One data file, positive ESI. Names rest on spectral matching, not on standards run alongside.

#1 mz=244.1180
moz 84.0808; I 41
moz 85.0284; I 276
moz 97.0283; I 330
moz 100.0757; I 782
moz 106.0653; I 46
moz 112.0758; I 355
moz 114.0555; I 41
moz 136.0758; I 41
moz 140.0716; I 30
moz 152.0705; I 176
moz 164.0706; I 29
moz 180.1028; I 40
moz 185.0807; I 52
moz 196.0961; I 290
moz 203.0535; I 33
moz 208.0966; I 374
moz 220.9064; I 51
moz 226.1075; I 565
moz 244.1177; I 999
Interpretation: The ion is C11H18NO5+. Estimated probability 0.99. RT 4.0 min.

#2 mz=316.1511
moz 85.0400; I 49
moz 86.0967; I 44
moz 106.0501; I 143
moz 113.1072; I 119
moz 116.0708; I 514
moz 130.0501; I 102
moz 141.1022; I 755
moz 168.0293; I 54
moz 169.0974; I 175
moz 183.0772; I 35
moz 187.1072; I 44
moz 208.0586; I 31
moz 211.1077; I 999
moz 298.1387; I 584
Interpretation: Ion C13H22N3O6+, likely [M+H]+ of C13H21N3O6; structure open. Estimated probability 0.99. RT 4.0 min.
Candidates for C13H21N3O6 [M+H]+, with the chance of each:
39% Trofinetide, CC1(C(=O)NC(CCC(=O)O)C(=O)O)CCCN1C(=O)CN
61% something else

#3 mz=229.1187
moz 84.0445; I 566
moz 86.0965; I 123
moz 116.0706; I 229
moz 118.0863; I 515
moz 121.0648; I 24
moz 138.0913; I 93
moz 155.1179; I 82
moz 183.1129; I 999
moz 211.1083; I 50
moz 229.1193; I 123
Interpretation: Neutral losses: CH2O2 (formic acid (or H2O + CO)) to 183.1129. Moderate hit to Pyroglutamylvaline, CC(C)C(NC(=O)C1CCC(=O)N1)C(=O)O; C10H16N2O4 as [M+H]+. The formula is firmer than the structure. RT 4.0 min.

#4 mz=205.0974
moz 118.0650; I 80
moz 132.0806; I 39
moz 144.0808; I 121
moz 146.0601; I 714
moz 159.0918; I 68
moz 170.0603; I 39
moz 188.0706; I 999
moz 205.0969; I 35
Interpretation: [M+H]+, C11H12N2O2, NC(Cc1c[nH]c2ccccc12)C(=O)O, Tryptophan [level 2] Could also be O=C(O)CNCc1c[nH]c2ccccc12. RT 4.0 min.

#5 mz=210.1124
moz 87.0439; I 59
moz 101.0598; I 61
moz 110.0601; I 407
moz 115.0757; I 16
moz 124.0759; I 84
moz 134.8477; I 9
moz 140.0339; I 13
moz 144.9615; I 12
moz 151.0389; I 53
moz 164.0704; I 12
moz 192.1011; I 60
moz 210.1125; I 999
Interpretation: Ion C11H16NO3+, likely [M+H]+ of C11H15NO3; structure open. Estimated probability 0.90. RT 4.0 min.

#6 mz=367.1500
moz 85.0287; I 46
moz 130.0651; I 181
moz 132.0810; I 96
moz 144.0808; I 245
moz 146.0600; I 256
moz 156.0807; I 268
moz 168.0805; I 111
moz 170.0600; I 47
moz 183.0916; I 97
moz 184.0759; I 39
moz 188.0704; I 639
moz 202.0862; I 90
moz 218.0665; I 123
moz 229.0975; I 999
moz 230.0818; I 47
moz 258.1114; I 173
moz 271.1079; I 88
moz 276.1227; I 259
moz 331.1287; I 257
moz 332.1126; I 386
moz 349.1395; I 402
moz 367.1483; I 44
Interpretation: [M+H]+ of C17H22N2O7. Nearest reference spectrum 1-beta-D-Glucopyranosyl-L-tryptophan, NC(Cc1cn(C2OC(CO)C(O)C(O)C2O)c2ccccc12)C(=O)O; the fit is partial, so an isomer is as likely. RT 4.1 min.

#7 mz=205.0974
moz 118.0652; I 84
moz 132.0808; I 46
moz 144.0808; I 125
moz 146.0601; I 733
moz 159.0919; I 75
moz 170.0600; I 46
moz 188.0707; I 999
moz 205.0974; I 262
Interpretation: [M+H]+ of Tryptophan (C11H12N2O2); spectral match. NC(Cc1c[nH]c2ccccc12)C(=O)O Could also be O=C(O)CNCc1c[nH]c2ccccc12. RT 4.1 min.

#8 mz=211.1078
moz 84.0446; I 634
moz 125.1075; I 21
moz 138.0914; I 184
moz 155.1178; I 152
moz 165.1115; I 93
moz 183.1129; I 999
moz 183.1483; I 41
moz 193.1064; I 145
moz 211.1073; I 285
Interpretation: Fragment formulas: 183.1129 C9H15N2O2+, 155.1178 C8H15N2O+, 138.0914 C8H12NO+, 84.0446 C4H6NO+. The ion is C10H15N2O3+. Class: Carboxylic acids and derivatives. Estimated probability 0.99. RT 4.1 min.

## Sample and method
Organism: Fusarium culmorum
MS platform: Q-Exactive
Preparation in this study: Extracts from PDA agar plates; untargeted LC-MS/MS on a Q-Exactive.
Treatment: monoculture
Medium: PDA agar
Data set: Fusarium - Serratia Interaction
Keywords: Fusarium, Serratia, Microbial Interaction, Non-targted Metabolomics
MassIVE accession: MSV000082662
